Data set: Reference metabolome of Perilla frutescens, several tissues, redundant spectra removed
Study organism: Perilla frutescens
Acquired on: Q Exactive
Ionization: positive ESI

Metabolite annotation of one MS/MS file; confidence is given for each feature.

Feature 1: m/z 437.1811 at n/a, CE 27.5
'67.0551','0.08' [C5H7+]  '69.0344','0.17' [C4H5O+]  '79.0550','0.12' [C6H7+]
'81.0342','0.12' [C5H5O+]  '85.0291','0.29' [C4H5O2+]  '91.0549','0.30' [C7H7+]
'93.0705','0.20' [C7H9+]  '95.0495','0.08' [C6H7O+]  '95.0861','0.16' [C7H11+]
'97.0288','0.09' [C5H5O2+]  '97.0654','0.16' [C6H9O+]  '105.0704','0.19' [C8H9+]
'107.0860','0.94' [C8H11+]  '109.0288','0.11' [C6H5O2+]  '109.0655','0.11' [C7H9O+]
'119.0859','0.17' [C9H11+]  '121.0652','0.10' [C8H9O+]  '121.1010','0.12' [C9H13+]
'123.0806','0.07' [C8H11O+]  '127.0393','0.25' [C6H7O3+]  '131.0858','1.00' [C10H11+]
'133.1012','0.07' [C10H13+]  '137.0964','0.09' [C9H13O+]  '147.1171','0.20' [C11H15+]
'149.0962','0.27' [C10H13O+]  '171.1172','0.07' [C13H15+]  '189.1276','0.38' [C13H17O+]
'207.1383','0.14' [C13H19O2+]
Call: Composition C22H29O9+; not identified further. Confidence 0.95.

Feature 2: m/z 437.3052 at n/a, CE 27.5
'67.0551','0.26' [C5H7+]  '81.0707','0.29' [C6H9+]  '91.0549','0.18' [C7H7+]
'93.0705','0.30' [C7H9+]  '95.0860','0.38' [C7H11+]  '105.0704','0.42' [C8H9+]
'107.0860','0.39' [C8H11+]  '109.1017','0.25' [C8H13+]  '119.0859','0.41' [C9H11+]
'121.1016','0.21' [C9H13+]  '131.0856','0.24' [C10H11+]  '133.1014','0.31' [C10H13+]
'145.1013','0.36' [C11H13+]  '147.0805','0.22' [C10H11O+]  '147.1167','0.21' [C11H15+]
'157.1013','0.17' [C12H13+]  '159.0807','0.20' [C11H11O+]  '159.1172','0.26' [C12H15+]
'161.0963','0.23' [C11H13O+]  '171.1171','0.17' [C13H15+]  '173.0960','0.21' [C12H13O+]
'173.1323','0.26' [C13H17+]  '199.1120','0.79' [C14H15O+]  '201.1275','0.72' [C14H17O+]
'203.1432','0.85' [C14H19O+]  '215.1432','0.44' [C15H19O+]  '217.1588','0.27' [C15H21O+]
'437.3044','1.00' [C29H41O3+ (precursor)]
Call: Composition C29H41O3+; not identified further. Confidence 1.00.

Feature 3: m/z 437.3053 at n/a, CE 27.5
'67.0551','0.17' [C5H7+]  '81.0707','0.24' [C6H9+]  '91.0549','0.23' [C7H7+]
'93.0705','0.34' [C7H9+]  '95.0862','0.43' [C7H11+]  '99.0811','0.20' [C6H11O+]
'105.0704','0.41' [C8H9+]  '107.0861','0.40' [C8H11+]  '109.1016','0.20' [C8H13+]
'111.0809','0.64' [C7H11O+]  '119.0859','0.48' [C9H11+]  '121.1016','0.28' [C9H13+]
'131.0859','0.29' [C10H11+]  '133.1014','0.32' [C10H13+]  '143.0858','0.23' [C11H11+]
'145.1014','0.40' [C11H13+]  '147.1170','0.19' [C11H15+]  '157.1014','0.28' [C12H13+]
'159.1171','0.36' [C12H15+]  '171.1170','0.27' [C13H15+]  '173.1327','0.31' [C13H17+]
'183.1171','0.18' [C14H15+]  '185.1327','0.25' [C14H17+]  '201.1277','0.18' [C14H17O+]
'203.1434','0.23' [C14H19O+]  '211.1486','0.16' [C16H19+]  '419.2947','0.39' [C29H39O2+ (loss of H2O)]
'437.3051','1.00' [C29H41O3+ (precursor)]
Call: Composition C29H41O3+; not identified further. Confidence 1.00.
